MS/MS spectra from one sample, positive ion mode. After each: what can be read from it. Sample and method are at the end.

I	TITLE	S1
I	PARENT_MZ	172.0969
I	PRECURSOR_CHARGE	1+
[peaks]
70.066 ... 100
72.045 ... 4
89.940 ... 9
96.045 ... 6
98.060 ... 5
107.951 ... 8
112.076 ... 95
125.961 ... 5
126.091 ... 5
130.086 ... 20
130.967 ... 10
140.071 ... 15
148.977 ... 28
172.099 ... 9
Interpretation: The ion is C8H14NO3+. tR 138 s.
Peak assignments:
- 172.099 C8H14NO3+ (precursor)
- 140.071 C7H10NO2+ (loss of CH4O)
- 130.086 C6H12NO2+ (loss of C2H2O)
- 126.091 C7H12NO+ (loss of CH2O2)
- 112.076 C6H10NO+ (loss of C2H4O2)
- 98.060 C5H8NO+ (loss of C3H6O2)
- 96.045 C5H6NO+ (loss of C3H8O2)
- 72.045 C3H6NO+
- 70.066 C4H8N+

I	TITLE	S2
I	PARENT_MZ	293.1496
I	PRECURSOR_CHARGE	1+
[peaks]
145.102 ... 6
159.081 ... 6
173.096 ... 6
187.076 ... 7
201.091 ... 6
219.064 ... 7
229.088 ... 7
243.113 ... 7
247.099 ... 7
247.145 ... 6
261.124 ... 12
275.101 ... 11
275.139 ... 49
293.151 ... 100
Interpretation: The ion is C15H21N2O4+. tR 137 s.
Peak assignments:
- 293.151 C15H21N2O4+ (precursor)
- 275.139 C15H19N2O3+ (loss of H2O)
- 261.124 C14H17N2O3+ (loss of CH4O)
- 247.145 C14H19N2O2+ (loss of CH2O2)
- 243.113 C14H15N2O2+ (loss of CH6O2)
- 201.091 C13H13O2+ (loss of C2H8N2O2)
- 187.076 C12H11O2+
- 173.096 C12H13O+
- 159.081 C11H11O+
- 145.102 C11H13+
Possible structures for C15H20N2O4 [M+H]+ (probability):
- Epiderstatin, CC1CC(C)C(O)=NC1=CC(=O)CC1CC(=O)N=C(O)C1: 0.19
- CC12C(=O)N3CCCN4C(=O)C1(C)C1(C)C4(O)OC3C21C: 0.04
- not listed: 0.77

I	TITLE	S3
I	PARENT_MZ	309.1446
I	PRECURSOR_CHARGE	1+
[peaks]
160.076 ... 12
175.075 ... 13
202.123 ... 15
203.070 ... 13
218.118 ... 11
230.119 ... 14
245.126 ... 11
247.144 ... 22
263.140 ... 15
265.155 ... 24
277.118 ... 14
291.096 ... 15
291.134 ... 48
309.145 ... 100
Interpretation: The ion is C15H21N2O5+. tR 137 s.
Peak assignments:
- 309.145 C15H21N2O5+ (precursor)
- 291.134 C15H19N2O4+ (loss of H2O)
- 277.118 C14H17N2O4+ (loss of CH4O)
- 265.155 C14H21N2O3+ (loss of CO2)
- 263.140 C14H19N2O3+ (loss of CH2O2)
- 247.144 C14H19N2O2+ (loss of CH2O3)
- 230.119 C14H16NO2+ (loss of CH5NO3)
- 218.118 C13H16NO2+ (loss of C2H5NO3)
- 203.070 C12H11O3+
- 202.123 C13H16NO+
- 175.075 C11H11O2+
- 160.076 C10H10NO+

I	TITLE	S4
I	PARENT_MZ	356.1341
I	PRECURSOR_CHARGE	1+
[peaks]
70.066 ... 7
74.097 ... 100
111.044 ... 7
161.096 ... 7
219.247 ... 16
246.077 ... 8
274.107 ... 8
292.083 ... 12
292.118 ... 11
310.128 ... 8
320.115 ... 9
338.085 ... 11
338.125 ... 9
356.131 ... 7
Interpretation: The ion is C16H22NO8+. tR 140 s.
Peak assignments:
- 356.131 C16H22NO8+ (precursor)
- 292.118 C15H18NO5+ (loss of CH2O2 + H2O)
- 292.083 C14H14NO6+ (loss of C2H8O2)
- 274.107 C15H16NO4+ (loss of CH6O4)
- 246.077 C13H12NO4+
- 161.096 C11H13O+
- 111.044 C6H7O2+
- 74.097 C4H12N+
- 70.066 C4H8N+

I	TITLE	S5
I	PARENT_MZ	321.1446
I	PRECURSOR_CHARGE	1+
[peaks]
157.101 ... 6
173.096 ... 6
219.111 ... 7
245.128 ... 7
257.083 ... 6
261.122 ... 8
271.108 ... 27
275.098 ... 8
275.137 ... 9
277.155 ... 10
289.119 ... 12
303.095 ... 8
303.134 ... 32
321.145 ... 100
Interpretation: The ion is C16H21N2O5+. tR 140 s.
Peak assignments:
- 321.145 C16H21N2O5+ (precursor)
- 303.134 C16H19N2O4+ (loss of H2O)
- 289.119 C15H17N2O4+ (loss of CH4O)
- 277.155 C15H21N2O3+ (loss of CO2)
- 271.108 C15H15N2O3+ (loss of CH6O2)
- 245.128 C14H17N2O2+ (loss of C2H4O3)
- 173.096 C12H13O+
- 157.101 C12H13+

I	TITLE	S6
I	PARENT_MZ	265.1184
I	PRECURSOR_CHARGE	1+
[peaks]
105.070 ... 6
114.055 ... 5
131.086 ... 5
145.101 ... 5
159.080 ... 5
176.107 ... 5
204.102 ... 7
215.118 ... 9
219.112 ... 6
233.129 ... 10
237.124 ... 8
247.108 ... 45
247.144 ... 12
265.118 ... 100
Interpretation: The ion is C13H17N2O4+. tR 134 s.
Peak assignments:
- 265.118 C13H17N2O4+ (precursor)
- 247.108 C13H15N2O3+ (loss of H2O)
- 237.124 C12H17N2O3+ (loss of CO)
- 204.102 C12H14NO2+ (loss of CH3NO2)
- 176.107 C11H14NO+ (loss of C2H3NO3)
- 159.080 C11H11O+
- 145.101 C11H13+
- 131.086 C10H11+
- 114.055 C5H8NO2+
- 105.070 C8H9+

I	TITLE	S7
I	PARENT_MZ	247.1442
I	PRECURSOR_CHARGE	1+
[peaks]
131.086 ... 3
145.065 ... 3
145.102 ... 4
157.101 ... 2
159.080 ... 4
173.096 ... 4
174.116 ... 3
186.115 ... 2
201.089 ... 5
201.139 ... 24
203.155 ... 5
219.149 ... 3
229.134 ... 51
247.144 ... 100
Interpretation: The ion is C14H19N2O2+. tR 136 s.
Peak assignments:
- 247.144 C14H19N2O2+ (precursor)
- 229.134 C14H17N2O+ (loss of H2O)
- 219.149 C13H19N2O+ (loss of CO)
- 203.155 C13H19N2+ (loss of CO2)
- 201.139 C13H17N2+ (loss of CH2O2)
- 173.096 C12H13O+ (loss of C2H6N2O)
- 159.080 C11H11O+ (loss of C3H8N2O)
- 157.101 C12H13+ (loss of C2H6N2O2)
- 145.102 C11H13+
- 145.065 C10H9O+
- 131.086 C10H11+

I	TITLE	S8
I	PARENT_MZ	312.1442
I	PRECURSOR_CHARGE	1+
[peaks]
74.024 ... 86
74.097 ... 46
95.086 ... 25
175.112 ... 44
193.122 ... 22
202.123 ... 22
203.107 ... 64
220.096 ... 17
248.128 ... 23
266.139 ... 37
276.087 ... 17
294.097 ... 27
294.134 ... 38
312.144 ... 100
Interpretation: Likely formula C15H21NO6 ([M+H]+, ion C15H22NO6+). tR 138 s.
Peak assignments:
- 312.144 C15H22NO6+ (precursor)
- 294.134 C15H20NO5+ (loss of H2O)
- 266.139 C14H20NO4+ (loss of CH2O2)
- 220.096 C12H14NO3+ (loss of C3H8O3)
- 203.107 C13H15O2+
- 202.123 C13H16NO+
- 193.122 C12H17O2+
- 175.112 C12H15O+
- 95.086 C7H11+
- 74.097 C4H12N+
- 74.024 C2H4NO2+

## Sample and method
Source given for the study: environmental samples
Instrument: Q Exactive HF
Preparation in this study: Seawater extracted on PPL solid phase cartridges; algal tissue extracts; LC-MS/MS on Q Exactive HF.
This injection: setting: kelp forest site 2; extract: PPL solid phase extraction; material: seawater dissolved organic matter; water position: Mid_water
Title: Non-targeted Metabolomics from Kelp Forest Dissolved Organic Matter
